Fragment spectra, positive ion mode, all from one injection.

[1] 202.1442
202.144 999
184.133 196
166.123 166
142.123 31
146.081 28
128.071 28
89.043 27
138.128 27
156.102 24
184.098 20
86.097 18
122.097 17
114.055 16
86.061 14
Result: Best ion formula, uncertain: C10H20NO3+. Confidence 0.86. RT 0.5 min.
Assigned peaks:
  202.144 C10H20NO3+ precursor
  184.133 C10H18NO2+
  166.123 C10H16NO+
  156.102 C8H14NO2+
  146.081 C6H12NO3+
  142.123 C8H16NO+
  138.128 C9H16N+
  128.071 C6H10NO2+
  122.097 C8H12N+
  114.055 C5H8NO2+
  86.097 C5H12N+
  86.061 C4H8NO+

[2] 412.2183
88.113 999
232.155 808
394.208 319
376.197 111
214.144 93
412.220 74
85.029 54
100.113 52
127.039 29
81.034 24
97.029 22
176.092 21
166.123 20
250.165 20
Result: Best ion formula, uncertain: C17H34NO10+. Likely class: Organooxygen compounds. Confidence 0.82. RT 0.5 min.
Assigned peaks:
  412.220 C17H34NO10+ precursor
  394.208 C17H32NO9+
  376.197 C17H30NO8+
  232.155 C11H22NO4+
  214.144 C11H20NO3+
  100.113 C6H14N+
  88.113 C5H14N+
  85.029 C4H5O2+

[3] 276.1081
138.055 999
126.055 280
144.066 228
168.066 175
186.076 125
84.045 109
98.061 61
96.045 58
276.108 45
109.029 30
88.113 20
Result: The ion is C11H18NO7+. Likely class: Organooxygen compounds. Confidence 1.00. RT 0.5 min.
Assigned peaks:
  276.108 C11H18NO7+ precursor
  186.076 C8H12NO4+
  168.066 C8H10NO3+
  144.066 C6H10NO3+
  138.055 C7H8NO2+
  126.055 C6H8NO2+
  98.061 C5H8NO+
  96.045 C5H6NO+
  84.045 C4H6NO+

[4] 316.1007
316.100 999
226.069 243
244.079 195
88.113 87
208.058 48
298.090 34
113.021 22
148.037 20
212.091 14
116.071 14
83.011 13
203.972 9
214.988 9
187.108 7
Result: Formula C11H19NO8, ion [M+Na]+. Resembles N-Acetylmuramic Acid (CC(=O)NC1C(O)OC(CO)C(O)C1OC(C)C(=O)O) but not peak for peak; possibly an isomer. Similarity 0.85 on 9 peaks. RT 0.5 min.
Assigned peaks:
  316.100 C11H19NNaO8+ precursor
  298.090 C11H17NNaO7+
  244.079 C8H15NNaO6+
  226.069 C8H13NNaO5+
  208.058 C8H11NNaO4+
  148.037 C6H7NNaO2+
  113.021 C3H6NaO3+
  83.011 C2H4NaO2+

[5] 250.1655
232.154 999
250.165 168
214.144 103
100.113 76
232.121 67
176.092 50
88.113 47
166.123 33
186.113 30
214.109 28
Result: Likely formula C11H23NO5 ([M+H]+, ion C11H24NO5+). Likely class: Organooxygen compounds. Confidence 0.99. RT 0.5 min.
Assigned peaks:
  250.165 C11H24NO5+ precursor
  232.154 C11H22NO4+
  214.144 C11H20NO3+
  176.092 C7H14NO4+
  100.113 C6H14N+
  88.113 C5H14N+
Ranked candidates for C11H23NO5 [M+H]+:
  3,4,5,6-tetrahydroxy-2-(pentylamino)hexanal, CCCCCNC(C=O)C(O)C(O)C(O)CO: 0.09
  CC(C)CCNCC1OC(O)(CO)C(O)C1O: 0.04
  CC(C)CCNC(C=O)C(O)C(O)C(O)CO (in silico): 0.03
  none of these: 0.84

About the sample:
Organism or sample type: Mus musculus
Instrument: Q Exactive
Study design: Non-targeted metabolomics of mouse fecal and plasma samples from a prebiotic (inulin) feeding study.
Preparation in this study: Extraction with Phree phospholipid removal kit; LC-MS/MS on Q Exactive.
Material: feces
Extract: Phree phospholipid removal kit
Treatment: inulin prebiotic
Project: Plasma and Fecal Samples
